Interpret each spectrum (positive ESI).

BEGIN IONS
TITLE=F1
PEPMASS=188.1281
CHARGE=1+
58.0655 42 C3H8N+
68.0497 29 C4H6N+
69.0338 75 C4H5O+
79.0543 46 C6H7+
82.0656 65 C5H8N+
84.0807 34 C5H10N+
86.0603 177 C4H8NO+
104.0374 33
107.0856 150 C8H11+
114.0552 71 C5H8NO2+
124.1116 49 C8H14N+
125.0962 31 C8H13O+
170.1176 107 C9H16NO2+
188.1283 999 C9H18NO3+ (precursor)
END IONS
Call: Composition C9H18NO3+; not identified further. RT = 88 s

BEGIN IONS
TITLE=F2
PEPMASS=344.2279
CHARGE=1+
89.0598 999 C4H9O2+ (piece *CCOCCO)
133.0859 509 C6H13O3+ (piece *CCOCCOCCO)
177.1120 71 C8H17O4+ (piece *CCOCCOCCOCCO)
327.2023 211 C14H31O8+
END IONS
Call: C14H30O8, seen as [M+NH4]+; assigned to heptaethylene glycol, OCCOCCOCCOCCOCCOCCOCCO. RT = 134 s.
Candidates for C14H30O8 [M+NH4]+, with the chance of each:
- heptaethylene glycol, OCCOCCOCCOCCOCCOCCOCCO: 95%
- other: 5%

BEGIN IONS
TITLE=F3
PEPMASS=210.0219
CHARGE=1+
120.0808 65
164.0164 999 C8H6NOS+
182.0268 436 C8H8NO2S+
192.0114 498 C9H6NO2S+
210.0220 275 C9H8NO3S+ (precursor)
END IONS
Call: Likely formula C9H7NO3S ([M+H]+, ion C9H8NO3S+). RT = 143 s

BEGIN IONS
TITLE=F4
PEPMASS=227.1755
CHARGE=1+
83.0856 51 C6H11+
100.1121 999 C6H14N+
143.0295 41
208.9433 44
209.1647 234 C12H21N2O+
227.1753 282 C12H23N2O2+ (precursor)
END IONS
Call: Composition C12H23N2O2+; not identified further. RT = 72 s

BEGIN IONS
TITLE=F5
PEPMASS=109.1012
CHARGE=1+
53.0392 59 C4H5+
55.0549 50 C4H7+
67.0546 999 C5H7+
72.9374 99
79.0545 183 C6H7+
81.0701 436 C6H9+
82.0653 118
94.0219 58
107.0861 50
109.1012 971 C8H13+ (precursor)
END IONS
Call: Composition C8H13+; not identified further. May be an in-source fragment. RT = 75 s

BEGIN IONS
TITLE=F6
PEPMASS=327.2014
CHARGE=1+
87.0439 43 C4H7O2+
89.0598 999 C4H9O2+
133.0859 472 C6H13O3+
177.1118 102 C8H17O4+
327.1989 54 C14H31O8+ (precursor)
END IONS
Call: Composition C14H31O8+; not identified further. Class: Organooxygen compounds. RT = 134 s

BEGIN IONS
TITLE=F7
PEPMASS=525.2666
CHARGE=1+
70.0654 607 C4H8N+
86.0965 158 C5H12N+
115.0864 42 C5H11N2O+
130.0498 78 C5H8NO3+
147.0763 363 C5H11N2O3+
227.1026 81 C10H15N2O4+
244.1292 999 C10H18N3O4+
245.1326 47
END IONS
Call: Composition C23H37N6O8+; not identified further. Class: Polypeptides. RT = 145 s

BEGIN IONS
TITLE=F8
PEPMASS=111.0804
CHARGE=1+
55.0547 999 C4H7+
83.0857 816 C6H11+
END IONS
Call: Composition C7H11O+; not identified further. RT = 148 s.
Candidates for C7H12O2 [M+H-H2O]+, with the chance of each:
- 2-heptenoic acid, CCCCC=CC(=O)O: 13%
- 5-propyloxolan-2-one, CCCC1CCC(=O)O1: 6%
- other: 81%

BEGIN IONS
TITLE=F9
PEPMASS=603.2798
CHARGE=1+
56.0499 41 C3H6N+
70.0654 999 C4H8N+
86.0965 280 C5H12N+
130.0497 185 C5H8NO3+
147.0763 582 C5H11N2O3+
171.0764 164 C7H11N2O3+
183.1492 877 C10H19N2O+
211.1443 328 C11H19N2O2+
219.0799 188
247.0749 146
260.1605 95 C11H22N3O4+
344.1294 107
357.1737 42
357.2137 526 C16H29N4O5+
358.2156 42
END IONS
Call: Likely formula C25H42N6O9S ([M+H]+, ion C25H43N6O9S+). RT = 144 s

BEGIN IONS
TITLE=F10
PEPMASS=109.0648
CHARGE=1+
67.0546 51 C5H7+
79.0544 462 C6H7+
81.0700 999 C6H9+
82.0733 46
109.0648 127 C7H9O+ (precursor)
END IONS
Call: Composition C7H9O+; not identified further. RT = 143 s

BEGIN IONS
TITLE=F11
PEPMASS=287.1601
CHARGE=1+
70.0654 176 C4H8N+
72.0810 133 C4H10N+
116.0706 999 C5H10NO2+
144.1019 387 C7H14NO2+
268.2913 49
END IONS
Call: Likely formula C13H22N2O5 ([M+H]+, ion C13H23N2O5+). Class: Carboxylic acids and derivatives. RT = 150 s.
Candidates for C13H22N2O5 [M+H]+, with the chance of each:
- CC(O)C(=O)NC(C(=O)N1CCCC1C(=O)O)C(C)C (in silico): 13%
- other: 87%

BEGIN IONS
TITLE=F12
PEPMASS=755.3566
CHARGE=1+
70.0654 999 C4H8N+
102.0550 64 C4H8NO2+
116.0706 112 C5H10NO2+
127.0865 62 C6H11N2O+
133.0605 65 C4H9N2O3+
155.0817 41 C7H11N2O2+
169.0610 54 C7H9N2O3+
187.0718 51
195.1128 96 C10H15N2O2+
199.1080 66 C9H15N2O3+
227.1030 215 C10H15N2O4+
266.1132 118 C12H16N3O4+
324.1561 128
335.1703 59 C15H27O8+
END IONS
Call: Likely formula C32H50N8O13 ([M+H]+, ion C32H51N8O13+). Class: Polypeptides. RT = 140 s

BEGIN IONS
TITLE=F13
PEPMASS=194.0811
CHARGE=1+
58.0656 200 C3H8N+
76.0395 618 C2H6NO2+
91.0543 999 C7H7+ benzyl/tropylium
107.0493 40 C7H7O+
135.0440 772 C8H7O2+
END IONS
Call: C10H11NO3, seen as [M+H]+; assigned to Phenylacetylglycine, O=C(O)CNC(=O)Cc1ccccc1. Class: Carboxylic acids and derivatives. RT = 123 s.
Candidates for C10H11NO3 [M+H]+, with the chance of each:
- Phenylacetylglycine, O=C(O)CNC(=O)Cc1ccccc1: 92%
- other: 8%

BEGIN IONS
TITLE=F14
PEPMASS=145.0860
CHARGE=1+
55.9349 43
57.0340 803 C3H5O+
62.9294 60
71.0495 999 C4H7O+
72.0530 63
89.0598 707 C4H9O2+
91.0331 45
118.0654 46
121.9664 298
122.0191 58
145.0859 446 C7H13O3+ (precursor)
END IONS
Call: Composition C7H13O3+; not identified further. RT = 82 s.
Candidates, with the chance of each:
- 1-butyrylglycerol, CCCC(=O)OCC(O)CO as [M+H-H2O]+: 30%
- [(2R)-oxiran-2-yl]methyl butanoate, CCCC(=O)OCC1CO1 as [M+H]+: 5%
- other: 65%

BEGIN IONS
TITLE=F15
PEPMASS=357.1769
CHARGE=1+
84.0445 710 C4H6NO+
86.0966 999 C5H12N+
87.0556 74 C3H7N2O+
91.0017 55 C2H3O4+
132.1021 472 C6H14NO2+
139.0499 64 C6H7N2O2+
166.0850 63
181.0610 192 C8H9N2O3+
183.1129 121 C9H15N2O2+
209.0558 108 C9H9N2O4+
226.0822 201 C9H12N3O4+
228.0716 59
294.1454 347 C14H20N3O4+
295.0956 72
END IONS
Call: Likely formula C15H24N4O6 ([M+H]+, ion C15H25N4O6+). RT = 126 s

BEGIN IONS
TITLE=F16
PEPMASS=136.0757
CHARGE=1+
53.9396 107
55.9349 672
61.9326 50
62.9941 52
72.9374 474
73.9455 77
86.9732 67
89.9399 201
90.9479 295
91.0543 828 C7H7+
93.0700 962 C7H9+
94.0735 90
95.0858 100
103.0926 62
107.0856 77
107.9506 234
118.0644 76 C8H8N+
119.0491 999 C8H7O+
120.0526 94
125.9611 227
126.9556 306
136.0757 879 C8H10NO+ (precursor)
END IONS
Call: Composition C8H10NO+; not identified further. RT = 90 s

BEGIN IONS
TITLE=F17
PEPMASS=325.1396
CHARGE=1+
60.0449 275 C2H6NO+
120.0808 999 C8H10N+
132.0657 291 C5H10NO3+
142.0497 66 C6H8NO3+
160.0609 132 C6H10NO4+
166.0864 758 C9H12NO2+
199.9048 62
246.8552 65
END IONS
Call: Likely formula C15H20N2O6 ([M+H]+, ion C15H21N2O6+). Class: Polypeptides. RT = 147 s.
Candidates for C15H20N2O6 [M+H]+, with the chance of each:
- CC(O)C(=O)NC(CO)C(=O)NC(Cc1ccccc1)C(=O)O (in silico): 24%
- other: 76%

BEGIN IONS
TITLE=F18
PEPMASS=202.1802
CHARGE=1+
62.0605 169 C2H8NO+
85.0649 22 C5H9O+
102.0914 486 C5H12NO+
123.1167 30 C9H15+
202.1802 999 C11H24NO2+ (precursor)
END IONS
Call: Putatively 4-Hydroxy-1-(2-hydroxyethyl)-2,2,6,6-tetramethylpiperidine (C11H23NO2, [M+H]+): C1C(O)CC(C)(C)N(CCO)C1(C)C Stereochemistry is not determined. RT = 64 s

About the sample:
Species: Pseudomonas psychrophila
Mass spectrometer: Q Exactive
Preparation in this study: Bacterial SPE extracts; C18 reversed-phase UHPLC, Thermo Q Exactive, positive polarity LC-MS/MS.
Run details: treatment: 3 mM iron added; method: C18 RP, positive, Q Exactive; dose: 3 mM
Data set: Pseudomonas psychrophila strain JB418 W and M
Tags: bacteria, cheese culture
